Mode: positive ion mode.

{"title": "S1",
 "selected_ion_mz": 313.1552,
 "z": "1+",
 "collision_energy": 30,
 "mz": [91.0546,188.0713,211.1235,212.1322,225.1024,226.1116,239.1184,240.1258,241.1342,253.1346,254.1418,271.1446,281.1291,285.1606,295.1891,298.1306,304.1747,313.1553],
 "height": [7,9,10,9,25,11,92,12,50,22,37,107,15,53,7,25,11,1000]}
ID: Ion formula C18H21N2O3+; adduct and structure open. Confidence 0.92. Retention time: 150 s.
Peak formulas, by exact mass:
- 91.0546: C7H7+
- 188.0713: C11H10NO2+
- 211.1235: C14H15N2+
- 225.1024: C14H13N2O+ (loss of C4H8O2)
- 226.1116: C14H14N2O+•
- 239.1184: C15H15N2O+ (loss of C3H6O2)
- 240.1258: C15H16N2O+•
- 241.1342: C15H17N2O+ (loss of C3H4O2)
- 253.1346: C16H17N2O+ (loss of C2H4O2)
- 254.1418: C16H18N2O+•
- 271.1446: C16H19N2O2+ (loss of C2H2O)
- 281.1291: C17H17N2O2+ (loss of CH4O)
- 285.1606: C17H21N2O2+ (loss of CO)
- 313.1553: C18H21N2O3+ precursor

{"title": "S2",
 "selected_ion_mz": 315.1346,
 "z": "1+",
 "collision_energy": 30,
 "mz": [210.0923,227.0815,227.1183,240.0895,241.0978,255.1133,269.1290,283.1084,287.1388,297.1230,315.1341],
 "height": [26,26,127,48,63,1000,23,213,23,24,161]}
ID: Ion formula C17H19N2O4+; adduct and structure open. Confidence 1.00. Retention time: 146 s.
Peak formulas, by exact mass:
- 227.1183: C14H15N2O+ (loss of C3H4O3)
- 241.0978: C14H13N2O2+ (loss of C3H6O2)
- 255.1133: C15H15N2O2+ (loss of C2H4O2)
- 283.1084: C16H15N2O3+ (loss of CH4O)
- 315.1341: C17H19N2O4+ precursor

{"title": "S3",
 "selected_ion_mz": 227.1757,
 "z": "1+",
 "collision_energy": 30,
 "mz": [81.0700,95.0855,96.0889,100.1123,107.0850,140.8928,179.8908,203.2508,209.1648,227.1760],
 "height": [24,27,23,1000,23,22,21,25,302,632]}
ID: Ion formula C12H23N2O2+; adduct and structure open. Confidence 1.00. Retention time: 145 s.
Peak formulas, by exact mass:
- 100.1123: C6H14N+
- 209.1648: C12H21N2O+ (loss of H2O)
- 227.1760: C12H23N2O2+ precursor

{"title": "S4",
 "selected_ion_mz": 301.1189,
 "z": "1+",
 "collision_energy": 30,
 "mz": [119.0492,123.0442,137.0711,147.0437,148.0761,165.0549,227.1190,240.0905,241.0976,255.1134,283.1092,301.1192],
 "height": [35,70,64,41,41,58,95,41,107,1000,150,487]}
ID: C16H17N2O4+; most likely C16H16N2O4 as [M+H]+. No structure assigned. Confidence 0.84. Retention time: 148 s.
Structure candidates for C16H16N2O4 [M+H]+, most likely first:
- C=CC1=C(C)C(=CC2=C(C)C(=CCC(=O)O)C(=O)N2)NC1=O (in silico) (5%)
- C=CC1=C(C)C(=O)NC1=CC1=C(C)C(=CCC(=O)O)C(=O)N1 (in silico) (5%)
- not listed (90%)
Peak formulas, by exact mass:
- 123.0442: C7H7O2+
- 137.0711: C7H9N2O+
- 147.0437: C9H7O2+
- 148.0761: C9H10NO+
- 165.0549: C9H9O3+
- 227.1190: C14H15N2O+ (loss of C2H2O3)
- 241.0976: C14H13N2O2+ (loss of C2H4O2)
- 255.1134: C15H15N2O2+ (loss of CH2O2)
- 283.1092: C16H15N2O3+ (loss of H2O)
- 301.1192: C16H17N2O4+ precursor

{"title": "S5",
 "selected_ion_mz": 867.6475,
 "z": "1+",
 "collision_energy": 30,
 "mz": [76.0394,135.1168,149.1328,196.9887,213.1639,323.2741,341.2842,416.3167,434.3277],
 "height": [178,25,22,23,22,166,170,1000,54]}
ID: Ion formula C52H87N2O8+; adduct and structure open. Likely class: Steroids and steroid derivatives. Confidence 1.00. Retention time: 147 s.
Peak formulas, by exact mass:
- 76.0394: C2H6NO2+
- 323.2741: C24H35+
- 341.2842: C24H37O+
- 416.3167: C26H42NO3+
- 434.3277: C26H44NO4+

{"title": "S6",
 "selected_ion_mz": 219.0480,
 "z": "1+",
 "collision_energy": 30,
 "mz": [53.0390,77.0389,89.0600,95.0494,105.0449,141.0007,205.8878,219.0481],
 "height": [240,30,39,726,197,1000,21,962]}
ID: C12H11O2S+; most likely C12H10O2S as [M+H]+. No structure assigned. Likely class: Benzene and substituted derivatives. Confidence 1.00. Retention time: 147 s.
Structure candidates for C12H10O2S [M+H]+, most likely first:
- Diphenylsulfone, O=S(=O)(c1ccccc1)c1ccccc1 (45%)
- not listed (55%)
Peak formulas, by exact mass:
- 53.0390: C4H5+
- 95.0494: C6H7O+
- 141.0007: C6H5O2S+ (loss of C6H6)
- 219.0481: C12H11O2S+ precursor

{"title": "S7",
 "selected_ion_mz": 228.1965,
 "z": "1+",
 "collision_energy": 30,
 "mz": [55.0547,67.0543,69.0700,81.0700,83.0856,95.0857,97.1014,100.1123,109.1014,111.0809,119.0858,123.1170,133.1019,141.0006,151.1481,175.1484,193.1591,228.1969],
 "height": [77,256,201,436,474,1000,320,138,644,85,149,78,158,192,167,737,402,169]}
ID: Ion formula C13H26NO2+; adduct and structure open. Likely class: Fatty Acyls. Confidence 1.00. Retention time: 144 s.
Peak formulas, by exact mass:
- 55.0547: C4H7+
- 67.0543: C5H7+
- 69.0700: C5H9+
- 81.0700: C6H9+
- 83.0856: C6H11+
- 95.0857: C7H11+
- 97.1014: C7H13+
- 100.1123: C6H14N+
- 109.1014: C8H13+
- 111.0809: C7H11O+
- 119.0858: C9H11+
- 123.1170: C9H15+
- 133.1019: C10H13+ (loss of C3H13NO2)
- 151.1481: C11H19+ (loss of C2H7NO2)
- 175.1484: C13H19+ (loss of 2 H2O + NH3)
- 193.1591: C13H21O+ (loss of H2O + NH3)
- 228.1969: C13H26NO2+ precursor

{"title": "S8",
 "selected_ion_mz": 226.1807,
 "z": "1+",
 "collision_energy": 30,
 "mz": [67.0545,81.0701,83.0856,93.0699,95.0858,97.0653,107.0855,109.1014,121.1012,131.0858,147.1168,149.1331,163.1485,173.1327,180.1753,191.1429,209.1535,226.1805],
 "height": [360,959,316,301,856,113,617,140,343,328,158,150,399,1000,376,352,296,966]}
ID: Ion formula C13H24NO2+; adduct and structure open. Confidence 1.00. Retention time: 144 s.
Peak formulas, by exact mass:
- 67.0545: C5H7+
- 81.0701: C6H9+
- 83.0856: C6H11+
- 93.0699: C7H9+
- 95.0858: C7H11+
- 97.0653: C6H9O+
- 107.0855: C8H11+
- 109.1014: C8H13+
- 121.1012: C9H13+
- 131.0858: C10H11+ (loss of C3H13NO2)
- 147.1168: C11H15+ (loss of C2H9NO2)
- 149.1331: C11H17+ (loss of C2H7NO2)
- 163.1485: C12H19+ (loss of CH5NO2)
- 173.1327: C13H17+ (loss of 2 H2O + NH3)
- 180.1753: C12H22N+ (loss of CH2O2)
- 191.1429: C13H19O+ (loss of H2O + NH3)
- 209.1535: C13H21O2+ (loss of NH3)
- 226.1805: C13H24NO2+ precursor

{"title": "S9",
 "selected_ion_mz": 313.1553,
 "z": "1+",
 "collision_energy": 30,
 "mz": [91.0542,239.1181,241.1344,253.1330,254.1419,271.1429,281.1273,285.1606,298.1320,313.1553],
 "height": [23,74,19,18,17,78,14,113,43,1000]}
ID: Ion formula C18H21N2O3+; adduct and structure open. Confidence 0.92. Retention time: 144 s.
Peak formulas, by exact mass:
- 91.0542: C7H7+
- 239.1181: C15H15N2O+ (loss of C3H6O2)
- 241.1344: C15H17N2O+ (loss of C3H4O2)
- 254.1419: C16H18N2O+•
- 285.1606: C17H21N2O2+ (loss of CO)
- 298.1320: C17H18N2O3+•
- 313.1553: C18H21N2O3+ precursor

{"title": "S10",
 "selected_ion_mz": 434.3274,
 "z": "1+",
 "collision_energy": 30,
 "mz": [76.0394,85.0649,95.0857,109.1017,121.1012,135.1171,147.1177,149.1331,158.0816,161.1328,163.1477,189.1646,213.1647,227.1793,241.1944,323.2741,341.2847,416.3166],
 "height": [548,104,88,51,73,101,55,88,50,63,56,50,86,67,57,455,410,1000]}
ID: Putatively Glycolithocholic acid (C26H43NO4, [M+H]+): C(=O)(O)CNC(=O)CCC(C)C1CCC2C3CCC4CC(O)CCC4(C)C3CCC12C. Retention time: 146 s.
Peak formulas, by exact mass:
- 76.0394: C2H6NO2+
- 85.0649: C5H9O+
- 95.0857: C7H11+
- 109.1017: C8H13+
- 121.1012: C9H13+
- 135.1171: C10H15+
- 147.1177: C11H15+
- 149.1331: C11H17+
- 158.0816: C7H12NO3+ from *C(C)CCC(=O)NCC(=O)O
- 161.1328: C12H17+
- 163.1477: C12H19+
- 189.1646: C14H21+
- 213.1647: C16H21+
- 227.1793: C17H23+
- 323.2741: C24H35+
- 341.2847: C24H37O+ (loss of C2H7NO3)
- 416.3166: C26H42NO3+ (loss of H2O)

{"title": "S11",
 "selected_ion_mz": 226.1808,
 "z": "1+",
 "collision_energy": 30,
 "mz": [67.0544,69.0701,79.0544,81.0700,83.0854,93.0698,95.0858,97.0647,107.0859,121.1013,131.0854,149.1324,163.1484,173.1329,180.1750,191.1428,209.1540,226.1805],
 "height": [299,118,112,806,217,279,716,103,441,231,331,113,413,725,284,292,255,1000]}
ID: Ion formula C13H24NO2+; adduct and structure open. Confidence 1.00. Retention time: 148 s.
Peak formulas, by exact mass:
- 67.0544: C5H7+
- 69.0701: C5H9+
- 79.0544: C6H7+
- 81.0700: C6H9+
- 83.0854: C6H11+
- 93.0698: C7H9+
- 95.0858: C7H11+
- 97.0647: C6H9O+
- 107.0859: C8H11+
- 121.1013: C9H13+
- 131.0854: C10H11+ (loss of C3H13NO2)
- 149.1324: C11H17+ (loss of C2H7NO2)
- 163.1484: C12H19+ (loss of CH5NO2)
- 173.1329: C13H17+ (loss of 2 H2O + NH3)
- 180.1750: C12H22N+ (loss of CH2O2)
- 191.1428: C13H19O+ (loss of H2O + NH3)
- 209.1540: C13H21O2+ (loss of NH3)
- 226.1805: C13H24NO2+ precursor

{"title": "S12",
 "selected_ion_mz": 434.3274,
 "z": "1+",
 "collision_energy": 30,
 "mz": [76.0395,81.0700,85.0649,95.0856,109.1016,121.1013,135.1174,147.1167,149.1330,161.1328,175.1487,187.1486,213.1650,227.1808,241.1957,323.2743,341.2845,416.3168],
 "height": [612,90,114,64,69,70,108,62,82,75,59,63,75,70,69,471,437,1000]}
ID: Glycolithocholic acid, C26H43NO4, [M+H]+, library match (level 2). SMILES OC(=O)CNC(=O)CCC(C)C1CCC2C3CCC4CC(O)CCC4(C)C3CCC12C. (Lipids and lipid-like molecules > Steroids and steroid derivatives). Retention time: 149 s.
Peak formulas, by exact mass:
- 76.0395: C2H6NO2+
- 81.0700: C6H9+
- 85.0649: C5H9O+
- 95.0856: C7H11+
- 109.1016: C8H13+
- 121.1013: C9H13+
- 135.1174: C10H15+
- 147.1167: C11H15+
- 149.1330: C11H17+
- 161.1328: C12H17+
- 175.1487: C13H19+
- 187.1486: C14H19+
- 213.1650: C16H21+
- 227.1808: C17H23+
- 241.1957: C18H25+
- 323.2743: C24H35+
- 341.2845: C24H37O+ (loss of C2H7NO3)
- 416.3168: C26H42NO3+ (loss of H2O)

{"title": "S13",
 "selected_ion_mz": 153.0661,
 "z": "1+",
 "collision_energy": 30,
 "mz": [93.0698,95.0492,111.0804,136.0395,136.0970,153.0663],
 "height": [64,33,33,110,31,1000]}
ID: C7H9N2O2+; most likely C7H8N2O2 as [M+H]+. No structure assigned. Confidence 0.90. Retention time: 149 s.
Structure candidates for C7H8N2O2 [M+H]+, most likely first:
- N1-Methyl-4-pyridone-3-carboxamide, Cn1ccc(=O)c(C(N)=O)c1 (34%)
- not listed (66%)
Peak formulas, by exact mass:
- 95.0492: C6H7O+ (loss of CH2N2O)
- 136.0395: C7H6NO2+ (loss of NH3)
- 153.0663: C7H9N2O2+ precursor

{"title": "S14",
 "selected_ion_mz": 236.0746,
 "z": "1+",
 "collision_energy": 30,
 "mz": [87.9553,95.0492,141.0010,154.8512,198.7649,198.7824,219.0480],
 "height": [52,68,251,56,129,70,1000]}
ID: Best structure, with high confidence: Diphenylsulfone, O=S(=O)(c1ccccc1)c1ccccc1 (C12H10O2S, [M+NH4]+). Likely class: Benzene and substituted derivatives. Confidence 0.94. Retention time: 144 s.
Structure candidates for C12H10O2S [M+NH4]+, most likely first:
- Diphenylsulfone, O=S(=O)(c1ccccc1)c1ccccc1 (94%)
- not listed (6%)
Peak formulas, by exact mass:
- 95.0492: C6H7O+
- 141.0010: C6H5O2S+ from *S(=O)(=O)c1ccccc1
- 219.0480: C12H11O2S+ (loss of NH3)

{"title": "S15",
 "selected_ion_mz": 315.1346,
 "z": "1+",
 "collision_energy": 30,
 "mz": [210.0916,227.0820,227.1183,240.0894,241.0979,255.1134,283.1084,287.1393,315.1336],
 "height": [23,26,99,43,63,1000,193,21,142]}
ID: Ion formula C17H19N2O4+; adduct and structure open. Confidence 1.00. Retention time: 149 s.
Peak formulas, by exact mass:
- 227.1183: C14H15N2O+ (loss of C3H4O3)
- 241.0979: C14H13N2O2+ (loss of C3H6O2)
- 255.1134: C15H15N2O2+ (loss of C2H4O2)
- 283.1084: C16H15N2O3+ (loss of CH4O)
- 315.1336: C17H19N2O4+ precursor

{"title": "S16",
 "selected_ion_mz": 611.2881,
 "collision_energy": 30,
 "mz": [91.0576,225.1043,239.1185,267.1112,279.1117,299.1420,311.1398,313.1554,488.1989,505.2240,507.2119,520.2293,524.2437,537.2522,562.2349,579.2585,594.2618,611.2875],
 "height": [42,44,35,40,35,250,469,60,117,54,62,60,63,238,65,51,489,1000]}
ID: Unassigned. Retention time: 151 s.

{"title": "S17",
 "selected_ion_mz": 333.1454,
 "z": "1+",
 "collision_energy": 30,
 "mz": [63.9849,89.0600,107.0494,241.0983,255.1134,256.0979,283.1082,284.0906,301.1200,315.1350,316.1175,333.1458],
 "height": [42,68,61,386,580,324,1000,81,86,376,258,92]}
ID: C17H21N2O5+; most likely C17H20N2O5 as [M+H]+. No structure assigned. Confidence 0.82. Retention time: 144 s.
Peak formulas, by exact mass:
- 107.0494: C7H7O+
- 241.0983: C14H13N2O2+ (loss of C3H8O3)
- 255.1134: C15H15N2O2+ (loss of C2H6O3)
- 256.0979: C15H14NO3+ (loss of C2H7NO2)
- 283.1082: C16H15N2O3+ (loss of CH6O2)
- 301.1200: C16H17N2O4+ (loss of CH4O)
- 315.1350: C17H19N2O4+ (loss of H2O)
- 333.1458: C17H21N2O5+ precursor

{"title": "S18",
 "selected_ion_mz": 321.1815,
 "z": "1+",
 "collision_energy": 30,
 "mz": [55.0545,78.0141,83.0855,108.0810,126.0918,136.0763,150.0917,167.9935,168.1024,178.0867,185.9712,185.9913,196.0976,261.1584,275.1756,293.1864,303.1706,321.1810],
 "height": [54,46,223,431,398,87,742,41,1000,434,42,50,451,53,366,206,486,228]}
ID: C17H25N2O4+; most likely C17H24N2O4 as [M+H]+. No structure assigned. Confidence 0.91. Retention time: 147 s.
Peak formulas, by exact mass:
- 55.0545: C4H7+
- 83.0855: C6H11+
- 108.0810: C7H10N+
- 126.0918: C7H12NO+
- 136.0763: C8H10NO+
- 150.0917: C9H12NO+
- 168.1024: C9H14NO2+
- 178.0867: C10H12NO2+
- 196.0976: C10H14NO3+
- 275.1756: C16H23N2O2+ (loss of CH2O2)
- 293.1864: C16H25N2O3+ (loss of CO)
- 303.1706: C17H23N2O3+ (loss of H2O)
- 321.1810: C17H25N2O4+ precursor

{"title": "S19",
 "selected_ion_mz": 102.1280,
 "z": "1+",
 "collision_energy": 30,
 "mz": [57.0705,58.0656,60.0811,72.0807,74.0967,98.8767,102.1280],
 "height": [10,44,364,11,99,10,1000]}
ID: Ion formula C6H16N+; adduct and structure open. Likely class: Organonitrogen compounds. Confidence 1.00. Retention time: 150 s.
Peak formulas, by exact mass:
- 58.0656: C3H8N+ (loss of C3H8)
- 60.0811: C3H10N+ (loss of C3H6)
- 74.0967: C4H12N+ (loss of C2H4)
- 102.1280: C6H16N+ precursor

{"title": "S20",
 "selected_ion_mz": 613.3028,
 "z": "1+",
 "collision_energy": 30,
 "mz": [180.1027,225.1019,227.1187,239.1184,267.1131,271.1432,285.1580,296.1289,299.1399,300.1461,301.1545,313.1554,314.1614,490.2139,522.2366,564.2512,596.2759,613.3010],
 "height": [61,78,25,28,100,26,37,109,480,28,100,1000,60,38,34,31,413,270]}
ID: C35H41N4O6+; most likely C35H40N4O6 as [M+H]+. No structure assigned. Likely class: Tetrapyrroles and derivatives. Confidence 0.96. Retention time: 144 s.
Structure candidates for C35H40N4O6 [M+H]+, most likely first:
- C=CC1=C(C)C(=Cc2[nH]c(CC3N=C(C=C4NC(=O)C(C)=C4C=C)C(C)=C3CCC(=O)OC)c(CCC(=O)OC)c2C)NC1=O (in silico) (13%)
- not listed (87%)
Peak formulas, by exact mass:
- 180.1027: C10H14NO2+
- 225.1019: C14H13N2O+
- 267.1131: C16H15N2O2+
- 296.1289: C18H18NO3+
- 299.1399: C17H19N2O3+
- 301.1545: C17H21N2O3+
- 313.1554: C18H21N2O3+
- 596.2759: C35H38N3O6+ (loss of NH3)
- 613.3010: C35H41N4O6+ precursor

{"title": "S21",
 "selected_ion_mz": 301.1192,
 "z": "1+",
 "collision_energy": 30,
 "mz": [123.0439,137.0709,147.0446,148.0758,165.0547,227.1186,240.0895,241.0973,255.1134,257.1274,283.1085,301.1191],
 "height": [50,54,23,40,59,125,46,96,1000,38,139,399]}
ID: C16H17N2O4+; most likely C16H16N2O4 as [M+H]+. No structure assigned. Confidence 0.84. Retention time: 144 s.
Structure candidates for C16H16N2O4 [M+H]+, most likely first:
- C=CC1=C(C)C(=CC2=C(C)C(=CCC(=O)O)C(=O)N2)NC1=O (in silico) (5%)
- C=CC1=C(C)C(=O)NC1=CC1=C(C)C(=CCC(=O)O)C(=O)N1 (in silico) (5%)
- not listed (90%)
Peak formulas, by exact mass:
- 123.0439: C7H7O2+
- 137.0709: C7H9N2O+
- 148.0758: C9H10NO+
- 165.0547: C9H9O3+
- 227.1186: C14H15N2O+ (loss of C2H2O3)
- 241.0973: C14H13N2O2+ (loss of C2H4O2)
- 255.1134: C15H15N2O2+ (loss of CH2O2)
- 283.1085: C16H15N2O3+ (loss of H2O)
- 301.1191: C16H17N2O4+ precursor

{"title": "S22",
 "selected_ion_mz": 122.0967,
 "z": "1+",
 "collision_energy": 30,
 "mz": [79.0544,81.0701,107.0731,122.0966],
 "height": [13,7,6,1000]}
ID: Ion formula C8H12N+; adduct and structure open. Confidence 1.00. Retention time: 145 s.
Peak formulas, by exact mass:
- 79.0544: C6H7+ (loss of C2H5N)
- 81.0701: C6H9+ (loss of C2H3N)
- 107.0731: C7H9N+•
- 122.0966: C8H12N+ precursor

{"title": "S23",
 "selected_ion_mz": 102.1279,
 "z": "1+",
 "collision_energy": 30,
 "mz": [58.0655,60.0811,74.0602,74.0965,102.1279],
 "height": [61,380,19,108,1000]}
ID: Ion formula C6H16N+; adduct and structure open. Confidence 1.00. Retention time: 146 s.
Peak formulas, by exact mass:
- 58.0655: C3H8N+ (loss of C3H8)
- 60.0811: C3H10N+ (loss of C3H6)
- 74.0965: C4H12N+ (loss of C2H4)
- 102.1279: C6H16N+ precursor

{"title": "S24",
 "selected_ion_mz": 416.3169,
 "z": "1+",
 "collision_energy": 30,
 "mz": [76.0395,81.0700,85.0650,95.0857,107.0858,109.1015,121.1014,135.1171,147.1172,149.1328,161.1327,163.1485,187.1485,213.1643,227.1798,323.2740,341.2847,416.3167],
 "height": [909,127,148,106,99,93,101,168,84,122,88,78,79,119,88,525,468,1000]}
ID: Ion formula C26H42NO3+; adduct and structure open. Likely class: Steroids and steroid derivatives. Possibly formed in the source. Confidence 1.00. Retention time: 149 s.
Peak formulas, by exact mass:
- 76.0395: C2H6NO2+
- 81.0700: C6H9+
- 85.0650: C5H9O+
- 95.0857: C7H11+
- 107.0858: C8H11+
- 109.1015: C8H13+
- 121.1014: C9H13+
- 135.1171: C10H15+
- 147.1172: C11H15+
- 149.1328: C11H17+
- 161.1327: C12H17+
- 163.1485: C12H19+
- 187.1485: C14H19+
- 213.1643: C16H21+
- 227.1798: C17H23+
- 323.2740: C24H35+ (loss of C2H7NO3)
- 341.2847: C24H37O+ (loss of C2H5NO2)
- 416.3167: C26H42NO3+ precursor

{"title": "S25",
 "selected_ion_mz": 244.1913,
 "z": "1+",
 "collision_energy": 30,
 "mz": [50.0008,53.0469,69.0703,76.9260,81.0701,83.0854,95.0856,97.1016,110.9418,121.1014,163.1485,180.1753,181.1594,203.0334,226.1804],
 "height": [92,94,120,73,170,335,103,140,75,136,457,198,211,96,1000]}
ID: C13H26NO3+; most likely C13H25NO3 as [M+H]+. No structure assigned. Likely class: Fatty Acyls. Confidence 0.95. Retention time: 145 s.
Structure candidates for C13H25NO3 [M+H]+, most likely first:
- 12-formamidododecanoic acid, O=CNCCCCCCCCCCCC(=O)O (16%)
- N-Undecanoylglycine, CCCCCCCCCCC(=O)NCC(=O)O (9%)
- 13-amino-13-oxotridecanoic acid, NC(=O)CCCCCCCCCCCC(=O)O (in silico) (3%)
- not listed (72%)
Peak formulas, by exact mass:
- 69.0703: C5H9+
- 81.0701: C6H9+
- 83.0854: C6H11+
- 95.0856: C7H11+
- 97.1016: C7H13+
- 121.1014: C9H13+
- 163.1485: C12H19+ (loss of CH7NO3)
- 180.1753: C12H22N+ (loss of CH2O2 + H2O)
- 181.1594: C12H21O+ (loss of CH5NO2)
- 226.1804: C13H24NO2+ (loss of H2O)

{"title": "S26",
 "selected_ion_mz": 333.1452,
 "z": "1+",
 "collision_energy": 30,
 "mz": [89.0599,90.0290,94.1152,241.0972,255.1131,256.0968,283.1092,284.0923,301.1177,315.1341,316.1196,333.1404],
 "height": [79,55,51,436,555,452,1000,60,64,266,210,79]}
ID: C17H21N2O5+; most likely C17H20N2O5 as [M+H]+. No structure assigned. Confidence 0.82. Retention time: 149 s.
Peak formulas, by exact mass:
- 241.0972: C14H13N2O2+ (loss of C3H8O3)
- 255.1131: C15H15N2O2+ (loss of C2H6O3)
- 256.0968: C15H14NO3+ (loss of C2H7NO2)
- 283.1092: C16H15N2O3+ (loss of CH6O2)
- 284.0923: C16H14NO4+ (loss of CH7NO)
- 315.1341: C17H19N2O4+ (loss of H2O)
- 316.1196: C17H18NO5+ (loss of NH3)

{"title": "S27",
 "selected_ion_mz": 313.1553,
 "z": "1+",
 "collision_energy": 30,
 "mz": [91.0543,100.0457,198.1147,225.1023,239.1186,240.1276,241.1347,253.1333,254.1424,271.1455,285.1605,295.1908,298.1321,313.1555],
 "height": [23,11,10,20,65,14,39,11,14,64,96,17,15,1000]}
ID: Ion formula C18H21N2O3+; adduct and structure open. Confidence 0.92. Retention time: 147 s.
Peak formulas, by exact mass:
- 91.0543: C7H7+
- 198.1147: C13H14N2+•
- 225.1023: C14H13N2O+ (loss of C4H8O2)
- 239.1186: C15H15N2O+ (loss of C3H6O2)
- 241.1347: C15H17N2O+ (loss of C3H4O2)
- 253.1333: C16H17N2O+ (loss of C2H4O2)
- 254.1424: C16H18N2O+•
- 271.1455: C16H19N2O2+ (loss of C2H2O)
- 285.1605: C17H21N2O2+ (loss of CO)
- 298.1321: C17H18N2O3+•
- 313.1555: C18H21N2O3+ precursor

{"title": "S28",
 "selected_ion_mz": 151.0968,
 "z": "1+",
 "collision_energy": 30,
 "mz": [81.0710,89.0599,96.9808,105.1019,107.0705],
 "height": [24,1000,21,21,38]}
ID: C6H15O4+; most likely C6H14O4 as [M+H]+. No structure assigned. Confidence 0.95. Retention time: 150 s.
Structure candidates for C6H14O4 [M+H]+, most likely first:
- Triethylene glycol, OCCOCCOCCO (46%)
- not listed (54%)
Peak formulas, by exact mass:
- 89.0599: C4H9O2+ (loss of C2H6O2)

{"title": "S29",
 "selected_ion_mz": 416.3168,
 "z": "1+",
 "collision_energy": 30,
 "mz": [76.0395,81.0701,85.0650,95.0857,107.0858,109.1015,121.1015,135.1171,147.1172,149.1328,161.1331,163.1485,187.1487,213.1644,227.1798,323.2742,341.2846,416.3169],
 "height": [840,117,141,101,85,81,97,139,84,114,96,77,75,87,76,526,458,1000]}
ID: Ion formula C26H42NO3+; adduct and structure open. Likely class: Steroids and steroid derivatives. Possibly formed in the source. Confidence 1.00. Retention time: 146 s.
Peak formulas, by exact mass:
- 76.0395: C2H6NO2+
- 81.0701: C6H9+
- 85.0650: C5H9O+
- 95.0857: C7H11+
- 107.0858: C8H11+
- 109.1015: C8H13+
- 121.1015: C9H13+
- 135.1171: C10H15+
- 147.1172: C11H15+
- 149.1328: C11H17+
- 161.1331: C12H17+
- 163.1485: C12H19+
- 187.1487: C14H19+
- 213.1644: C16H21+
- 227.1798: C17H23+
- 323.2742: C24H35+ (loss of C2H7NO3)
- 341.2846: C24H37O+ (loss of C2H5NO2)
- 416.3169: C26H42NO3+ precursor

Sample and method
Source: Homo sapiens
Instrument: Thermo Q Exactive Plus Orbitrap
Material: jejunum lumen supernatant
Time: time point 3
Method: HILIC, positive mode
Run details: factor: Time point 3
Title: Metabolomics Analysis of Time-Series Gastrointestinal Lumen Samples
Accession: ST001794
